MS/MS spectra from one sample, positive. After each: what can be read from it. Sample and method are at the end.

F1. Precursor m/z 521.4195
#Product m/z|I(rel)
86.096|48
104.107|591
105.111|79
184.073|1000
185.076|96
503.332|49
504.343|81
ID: No annotation. Retention time: 1.5 min.

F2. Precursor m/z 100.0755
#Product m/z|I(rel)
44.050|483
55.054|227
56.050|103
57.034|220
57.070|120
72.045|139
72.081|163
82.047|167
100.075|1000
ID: The ion is C5H10NO+. Retention time: 1.6 min.
Ranked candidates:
- 3,4-dimethylazetidin-2-one, CC1NC(=O)C1C as [M+H]+ (29%)
- 4-aminopent-1-en-3-one, C=CC(=O)C(C)N as [M+H]+ (5%)
- 3-amino-2-methylbutanoic acid, CC(N)C(C)C(=O)O as [M+H-H2O]+ (4%)
- none of these (62%)

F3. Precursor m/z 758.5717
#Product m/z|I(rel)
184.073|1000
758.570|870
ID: Likely formula C42H80NO8P ([M+H]+, ion C42H81NO8P+). Likely class: Glycerophospholipids. Retention time: 1.6 min.

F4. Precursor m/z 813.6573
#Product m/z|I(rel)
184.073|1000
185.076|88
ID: No annotation. Retention time: 1.7 min.

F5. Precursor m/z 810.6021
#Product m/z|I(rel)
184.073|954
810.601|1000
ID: Lipid PC 38:4 (C46H84NO8P, [M+H]+); chains and positions are not fixed. Retention time: 1.7 min.

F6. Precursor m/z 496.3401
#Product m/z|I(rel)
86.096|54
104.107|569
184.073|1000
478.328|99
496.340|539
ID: lysophosphatidylcholine; LPC 16:0; C24H50NO7P; [M+H]+. Retention time: 1.8 min.

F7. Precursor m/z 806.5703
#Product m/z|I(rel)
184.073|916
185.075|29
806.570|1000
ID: Lipid PC 38:6 (C46H80NO8P, [M+H]+); chains and positions are not fixed. Retention time: 1.8 min.

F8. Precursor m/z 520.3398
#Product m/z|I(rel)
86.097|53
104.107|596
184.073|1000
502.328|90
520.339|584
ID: LPC 18:2, C26H50NO7P, [M+H]+; lysophosphatidylcholine by its class-specific fragments. Retention time: 1.8 min.

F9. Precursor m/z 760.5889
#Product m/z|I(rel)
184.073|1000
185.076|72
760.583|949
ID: Likely formula C42H82NO8P ([M+H]+, ion C42H83NO8P+). Likely class: Glycerophospholipids. Retention time: 1.9 min.

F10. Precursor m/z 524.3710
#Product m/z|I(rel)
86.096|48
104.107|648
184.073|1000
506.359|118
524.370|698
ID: lysophosphatidylcholine; LPC 18:0; C26H54NO7P; [M+H]+. Retention time: 1.9 min.

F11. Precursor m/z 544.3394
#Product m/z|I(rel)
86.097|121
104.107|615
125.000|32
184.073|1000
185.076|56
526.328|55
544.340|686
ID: [M+H]+ of LPC 20:4, C28H50NO7P (rule-based lipid annotation). Retention time: 1.9 min.

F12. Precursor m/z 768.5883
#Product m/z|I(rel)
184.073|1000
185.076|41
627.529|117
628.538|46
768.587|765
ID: Lipid: PC O-36:4 (C44H82NO7P, [M+H]+). Retention time: 2.0 min.

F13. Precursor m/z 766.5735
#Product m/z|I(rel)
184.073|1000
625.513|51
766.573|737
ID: Level 3: PC O-36:5 | C44H80NO7P | [M+H]+. Retention time: 2.1 min.

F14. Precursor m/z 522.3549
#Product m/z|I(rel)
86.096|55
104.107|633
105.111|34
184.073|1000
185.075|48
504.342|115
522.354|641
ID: Level 3: LPC 18:1 | C26H52NO7P | [M+H]+. Retention time: 2.1 min.

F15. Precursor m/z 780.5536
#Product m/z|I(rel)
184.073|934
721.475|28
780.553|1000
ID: The ion is C42H80NNaO8P+. This ion alone may not settle the call. Retention time: 2.1 min.

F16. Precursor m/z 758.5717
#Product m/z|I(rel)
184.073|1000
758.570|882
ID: Likely formula C42H80NO8P ([M+H]+, ion C42H81NO8P+). Likely class: Glycerophospholipids. Retention time: 2.1 min.

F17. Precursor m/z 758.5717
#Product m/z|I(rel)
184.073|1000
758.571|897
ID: Likely formula C42H80NO8P ([M+H]+, ion C42H81NO8P+). Likely class: Glycerophospholipids. Retention time: 2.2 min.

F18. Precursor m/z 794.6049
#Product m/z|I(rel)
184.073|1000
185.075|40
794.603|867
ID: ether phosphatidylcholine; PC O-38:5; C46H84NO7P; [M+H]+. Retention time: 2.2 min.

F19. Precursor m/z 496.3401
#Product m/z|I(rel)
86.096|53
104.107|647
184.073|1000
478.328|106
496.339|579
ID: Lipid: LPC 16:0 (C24H50NO7P, [M+H]+). Retention time: 2.3 min.

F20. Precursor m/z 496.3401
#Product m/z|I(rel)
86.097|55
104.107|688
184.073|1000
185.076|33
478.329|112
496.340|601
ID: LPC 16:0, C24H50NO7P, [M+H]+; lysophosphatidylcholine by its class-specific fragments. Retention time: 2.3 min.

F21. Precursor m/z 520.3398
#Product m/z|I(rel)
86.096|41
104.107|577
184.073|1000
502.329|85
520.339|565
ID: [M+H]+ of LPC 18:2, C26H50NO7P (rule-based lipid annotation). Retention time: 2.4 min.

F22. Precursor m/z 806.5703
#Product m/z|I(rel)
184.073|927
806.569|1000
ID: Lipid PC 38:6 (C46H80NO8P, [M+H]+); chains and positions are not fixed. Retention time: 2.4 min.

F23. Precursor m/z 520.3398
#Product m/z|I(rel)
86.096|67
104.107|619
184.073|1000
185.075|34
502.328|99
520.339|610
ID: Level 3: LPC 18:2 | C26H50NO7P | [M+H]+. Retention time: 2.4 min.

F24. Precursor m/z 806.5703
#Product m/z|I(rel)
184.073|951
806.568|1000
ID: Lipid PC 38:6 (C46H80NO8P, [M+H]+); chains and positions are not fixed. Retention time: 2.4 min.

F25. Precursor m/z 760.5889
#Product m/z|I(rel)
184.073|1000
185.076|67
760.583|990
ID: Likely formula C42H82NO8P ([M+H]+, ion C42H83NO8P+). Likely class: Glycerophospholipids. Retention time: 2.4 min.

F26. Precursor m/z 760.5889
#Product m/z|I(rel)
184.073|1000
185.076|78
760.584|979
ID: Likely formula C42H82NO8P ([M+H]+, ion C42H83NO8P+). Retention time: 2.4 min.

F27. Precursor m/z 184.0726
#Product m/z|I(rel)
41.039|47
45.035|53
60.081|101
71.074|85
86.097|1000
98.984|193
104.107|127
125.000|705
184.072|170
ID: The ion is C5H15NO4P+. May be an in-source fragment. Retention time: 2.5 min.

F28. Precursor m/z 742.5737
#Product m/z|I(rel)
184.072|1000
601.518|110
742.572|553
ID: Lipid: PC O-34:3 (C42H80NO7P, [M+H]+). Retention time: 2.5 min.

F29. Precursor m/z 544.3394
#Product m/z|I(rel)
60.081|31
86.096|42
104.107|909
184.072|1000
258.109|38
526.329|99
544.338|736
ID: [M+H]+ of LPC 20:4, C28H50NO7P (rule-based lipid annotation). Retention time: 2.5 min.

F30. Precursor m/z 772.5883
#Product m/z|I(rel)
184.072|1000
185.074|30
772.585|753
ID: Likely formula C43H82NO8P ([M+H]+, ion C43H83NO8P+). Likely class: Glycerophospholipids. Retention time: 2.5 min.

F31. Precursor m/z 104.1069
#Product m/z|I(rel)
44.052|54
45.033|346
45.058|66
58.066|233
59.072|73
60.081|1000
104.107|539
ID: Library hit: Choline; C5H14NO; [M]+; C[N+](C)(C)CCO. May be an in-source fragment of F29. Retention time: 2.5 min.

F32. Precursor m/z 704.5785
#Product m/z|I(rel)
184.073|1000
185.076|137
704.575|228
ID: Not annotated. Retention time: 2.6 min.

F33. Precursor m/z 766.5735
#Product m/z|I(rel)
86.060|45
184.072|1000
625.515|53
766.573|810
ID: ether phosphatidylcholine; PC O-36:5; C44H80NO7P; [M+H]+. Retention time: 2.6 min.

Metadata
Source: Homo sapiens
Instrument: 6545 Q-TOF LC/MS
Dose: 10 uL injection
Dataset: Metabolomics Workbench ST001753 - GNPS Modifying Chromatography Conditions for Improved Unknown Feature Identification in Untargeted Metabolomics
